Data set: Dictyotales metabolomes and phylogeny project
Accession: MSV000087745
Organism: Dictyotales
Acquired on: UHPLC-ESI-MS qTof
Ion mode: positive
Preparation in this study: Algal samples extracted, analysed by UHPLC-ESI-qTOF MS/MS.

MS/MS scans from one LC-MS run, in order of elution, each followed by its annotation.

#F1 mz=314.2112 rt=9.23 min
55.0540 16 C4H7+
69.0700 25 C5H9+
81.0695 12 C6H9+
107.0858 13 C8H11+
109.1013 23 C8H13+
145.0643 15 C10H9O+
204.1017 100 C12H14NO2+
205.1058 13
230.1176 26 C14H16NO2+ (C6H12 lost)
314.2114 45 precursor
Interpretation: Likely formula C20H27NO2 ([M+H]+, ion C20H28NO2+). (p = 0.86)

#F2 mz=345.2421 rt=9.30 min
69.0699 33 C5H9+
157.1017 52 C12H13+
169.1014 41 C13H13+
183.1171 22 C14H15+
195.1167 15
225.1633 54 C17H21+
245.1524 20 C16H21O2+
281.1907 16 C20H25O+ (C2H8O2 lost)
313.2158 100 C21H29O2+ (CH4O lost)
314.2247 20 C21H30O2+•
Interpretation: The ion is C22H33O3+. (p = 0.99)

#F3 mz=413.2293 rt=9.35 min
109.1007 15 C8H13+
147.1165 14 C11H15+
189.0905 28 C12H13O2+
243.1373 16 C16H19O2+
281.1907 21 C20H25O+
299.2005 43 C20H27O2+
321.1833 15
331.2276 44 C21H31O3+ (C2H3NaO2 lost)
353.2086 100 C21H30NaO3+ (C2H4O2 lost)
354.2128 21
Interpretation: Likely formula C23H34O5 ([M+Na]+, ion C23H34NaO5+). (p = 0.99)

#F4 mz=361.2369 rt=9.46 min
105.0700 8 C8H9+
107.0854 7 C8H11+
109.1009 7 C8H13+
119.0860 11 C9H11+
131.0857 26 C10H11+
145.1007 41 C11H13+
159.1150 13
187.1477 100 C14H19+
188.1507 14
283.2114 8
Interpretation: The ion is C22H33O4+. Likely class: Prenol lipids. (p = 1.00)

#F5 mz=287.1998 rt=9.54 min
81.0702 61 C6H9+
93.0702 80 C7H9+
105.0706 72 C8H9+
107.0855 82 C8H11+
121.0654 59 C8H9O+
135.0812 100 C9H11O+
135.1164 71 C10H15+
171.1166 65 C13H15+
173.1331 87 C13H17+
191.1439 80 C13H19O+ (C6H8O lost)
Interpretation: The ion is C19H27O2+. (p = 1.00)

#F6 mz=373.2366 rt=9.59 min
105.0694 27 C8H9+
109.1018 34 C8H13+
143.0851 65 C11H11+
157.1007 21 C12H13+
185.1325 90 C14H17+
217.1576 100 C15H21O+
281.1883 22 C20H25O+ (C3H8O3 lost)
281.1964 23
312.2325 22
313.2168 37 C21H29O2+ (C2H4O2 lost)
Interpretation: The ion is C23H33O4+. (p = 0.98)

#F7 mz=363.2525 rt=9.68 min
81.0703 57 C6H9+
95.0856 56 C7H11+
105.0694 68 C8H9+
107.0853 81 C8H11+
109.1010 51 C8H13+
119.0858 61 C9H11+
133.1016 84 C10H13+
147.1175 45 C11H15+
189.1630 100 C14H21+
303.2304 100 C20H31O2+ (C2H4O2 lost)
Interpretation: The ion is C22H35O4+. (p = 0.99)

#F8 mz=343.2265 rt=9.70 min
81.0698 16 C6H9+
105.0706 26 C8H9+
109.1008 23 C8H13+
119.0854 18 C9H11+
131.0854 72 C10H11+
145.1011 93 C11H13+
147.0811 15 C10H11O+
157.1020 22 C12H13+
187.1481 100 C14H19+
283.2077 18
Interpretation: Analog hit: 9-hydroxy-1,4a-dimethyl-7-propan-2-yl-2,3,4,9,10,10a-hexahydrophenanthrene-1-carboxylic acid | CC(C)c1ccc2c(c1)C(O)CC1C(C)(C(=O)O)CCCC21C | [M+H]+ | delta +26.0157 | +C2H2. That gives C22H30O3 ([M+H]+). The scaffold is a hypothesis.

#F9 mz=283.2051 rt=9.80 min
69.0697 15 C5H9+
91.0541 19 C7H7+
105.0694 34 C8H9+
107.0858 15 C8H11+
119.0858 19 C9H11+
131.0853 39 C10H11+
143.0840 22
145.1010 85 C11H13+
187.1475 100 C14H19+ (C6H8O lost)
283.2062 32 precursor
Interpretation: The ion is C20H27O+. (p = 0.95)

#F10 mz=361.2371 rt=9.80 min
69.0701 15 C5H9+
105.0699 13 C8H9+
119.0852 12 C9H11+
131.0852 59 C10H11+
145.1007 67 C11H13+
159.1164 9 C12H15+
187.1476 100 C14H19+
188.1509 13
227.1428 13 C16H19O+
283.2048 27 C20H27O+ (C2H6O3 lost)
Interpretation: The ion is C22H33O4+. (p = 1.00)

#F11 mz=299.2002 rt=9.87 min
69.0698 63 C5H9+
81.0697 100 C6H9+
93.0697 56 C7H9+
95.0861 55 C7H11+
105.0701 96 C8H9+
109.1017 60 C8H13+
119.0856 79 C9H11+
133.1011 55 C10H13+
157.1010 59 C12H13+
175.1116 96 C12H15O+
Interpretation: The ion is C20H27O2+. (p = 1.00)

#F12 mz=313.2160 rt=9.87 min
105.0705 50 C8H9+
131.0853 55 C10H11+
135.0441 55 C8H7O2+
143.0854 64 C11H11+
155.0836 59
169.1008 85 C13H13+
183.1146 63
197.1318 61 C15H17+
253.1946 92 C19H25+ (C2H4O2 lost)
313.2168 100 precursor
Interpretation: The ion is C21H29O2+. (p = 1.00)

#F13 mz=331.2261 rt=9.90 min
81.0703 46 C6H9+
105.0699 62 C8H9+
107.0863 43 C8H11+
109.1016 100 C8H13+
119.0855 62 C9H11+
147.1167 55 C11H15+
185.1323 43 C14H17+
199.1471 41 C15H19+
213.1617 43
269.2279 43 C20H29+ (CH2O3 lost)
Interpretation: The ion is C21H31O3+. This ion alone may not settle the call. (p = 0.95)

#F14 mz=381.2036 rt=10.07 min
105.0695 7 C8H9+
109.1012 5 C8H13+
119.0852 12 C9H11+
133.1008 4 C10H13+
175.1494 5
195.1215 6
203.1424 6 C14H19O+
321.1824 100 C20H26NaO2+ (C2H4O2 lost)
322.1863 16
381.2039 94 precursor
Interpretation: Likely formula C22H30O4 ([M+Na]+, ion C22H30NaO4+). (p = 0.91)

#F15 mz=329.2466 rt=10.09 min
105.0701 44 C8H9+
109.1014 84 C8H13+
119.0860 45 C9H11+
133.1012 40 C10H13+
157.1017 41 C12H13+
159.1164 36 C12H15+
175.1470 43
185.1320 41 C14H17+
213.1648 46 C16H21+
269.2263 100 C20H29+ (C2H4O2 lost)
Interpretation: The ion is C22H33O2+. (p = 1.00)

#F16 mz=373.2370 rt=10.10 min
69.0698 17 C5H9+
81.0697 18 C6H9+
109.1012 19 C8H13+
143.0857 45 C11H11+
157.1010 17 C12H13+
161.0962 17 C11H13O+
185.1319 71 C14H17+
217.1586 100 C15H21O+
281.1891 27 C20H25O+ (C3H8O3 lost)
313.2170 21 C21H29O2+ (C2H4O2 lost)
Interpretation: The ion is C23H33O4+. (p = 0.98)

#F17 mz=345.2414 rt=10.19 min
81.0694 53 C6H9+
105.0696 48 C8H9+
107.0853 49 C8H11+
109.1013 79 C8H13+
131.0857 69 C10H11+
145.1015 47 C11H13+
175.1119 100 C12H15O+
187.1483 59 C14H19+
229.1582 42 C16H21O+
285.2195 61
Interpretation: The ion is C22H33O3+. (p = 1.00)

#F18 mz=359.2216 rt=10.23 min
81.0703 93 C6H9+
93.0694 46 C7H9+
95.0855 49 C7H11+
109.1003 48 C8H13+
119.0854 57 C9H11+
131.0849 52 C10H11+
145.1022 47
185.1325 57 C14H17+
203.1458 49
299.1994 100 C20H27O2+ (C2H4O2 lost)
Interpretation: The ion is C22H31O4+. (p = 0.99)

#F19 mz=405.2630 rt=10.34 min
95.0855 40 C7H11+
109.1014 62 C8H13+
119.0856 38 C9H11+
121.0647 100 C8H9O+
123.1169 56 C9H15+
131.0857 72 C10H11+
157.1007 37 C12H13+
211.1481 84 C16H19+
267.2106 83 C20H27+
285.2217 49 C20H29O+
Interpretation: Likely formula C24H36O5 ([M+H]+, ion C24H37O5+). (p = 0.86)

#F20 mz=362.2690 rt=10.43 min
69.0700 18 C5H9+
105.0702 32 C8H9+
107.0858 24 C8H11+
109.0654 57 C7H9O+
119.0857 21 C9H11+
133.1015 32 C10H13+
147.1165 25 C11H15+
189.1638 58 C14H21+
285.2215 100 C20H29O+ (C2H7NO2 lost)
286.2256 21
Interpretation: Likely formula C22H32O3 ([M+NH4]+, ion C22H36NO3+). (p = 0.96)

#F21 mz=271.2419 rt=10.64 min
69.0699 48 C5H9+
105.0697 88 C8H9+
107.0852 63 C8H11+
109.1014 61 C8H13+
119.0855 64 C9H11+
145.1012 50 C11H13+
159.1162 75 C12H15+
161.1321 48 C12H17+
173.1322 69 C13H17+ (C7H14 lost)
271.2421 100 precursor
Interpretation: The ion is C20H31+. (p = 1.00)

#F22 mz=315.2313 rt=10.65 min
69.0699 62 C5H9+
105.0699 69 C8H9+
109.0647 71 C7H9O+
109.1015 81 C8H13+
119.0854 54 C9H11+
131.0850 81 C10H11+
145.1006 74 C11H13+
187.1471 100 C14H19+
215.1431 47 C15H19O+
259.1683 72 C17H23O2+ (C4H8 lost)
Interpretation: The ion is C21H31O2+. (p = 0.99)

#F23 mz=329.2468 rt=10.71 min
105.0701 36 C8H9+
107.0850 40 C8H11+
109.1014 100 C8H13+
119.0862 39 C9H11+
147.1163 37 C11H15+
157.0997 46
173.1327 37 C13H17+
199.1496 48
213.1646 40 C16H21+
269.2265 54 C20H29+ (C2H4O2 lost)
Interpretation: The ion is C22H33O2+. (p = 1.00)

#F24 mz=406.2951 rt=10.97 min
81.0700 29 C6H9+
105.0698 25 C8H9+
109.1012 34 C8H13+
131.0854 32 C10H11+
145.1013 35 C11H13+
157.1008 29 C12H13+
159.1168 22 C12H15+
199.1479 23 C15H19+
213.1655 36
269.2260 100 C20H29+
Interpretation: Likely formula C24H36O4 ([M+NH4]+, ion C24H40NO4+). (p = 0.98)

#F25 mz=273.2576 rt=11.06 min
81.0704 51 C6H9+
93.0699 62 C7H9+
95.0851 64 C7H11+
107.0860 75 C8H11+
109.1019 49 C8H13+
119.0865 58 C9H11+
121.1014 30 C9H13+
149.1320 100 C11H17+
180.0802 53
181.0911 31
Interpretation: The ion is C20H33+. (p = 1.00)

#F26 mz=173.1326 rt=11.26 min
91.0539 43 C7H7+ (C6H10 lost)
103.0553 9
115.0541 21 C9H7+ (C4H10 lost)
116.0618 17 C9H8+•
128.0616 25
129.0698 15 C10H9+ (C3H8 lost)
131.0860 100 C10H11+ (C3H6 lost)
143.0862 12 C11H11+ (C2H6 lost)
145.1028 19
173.1320 33 precursor
Interpretation: The ion is C13H17+. (p = 1.00).
Candidates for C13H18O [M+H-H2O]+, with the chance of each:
- 4-(4-propan-2-ylphenyl)but-3-en-2-ol, CC(O)C=Cc1ccc(C(C)C)cc1 0.06
- 2-(5,6,7,8-tetrahydronaphthalen-2-yl)propan-2-ol, CC(C)(O)c1ccc2c(c1)CCCC2 0.05
- none of these 0.89

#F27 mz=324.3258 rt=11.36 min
81.0710 3
82.0650 6 C5H8N+
84.0808 4 C5H10N+
96.0811 10 C6H10N+
97.0888 5
98.0618 5
100.0754 5 C5H10NO+
110.0963 22 C7H12N+
282.3157 3 C19H40N+ (C2H2O lost)
324.3250 100 precursor
Interpretation: Tentative composition C21H42NO+. (p = 0.65)
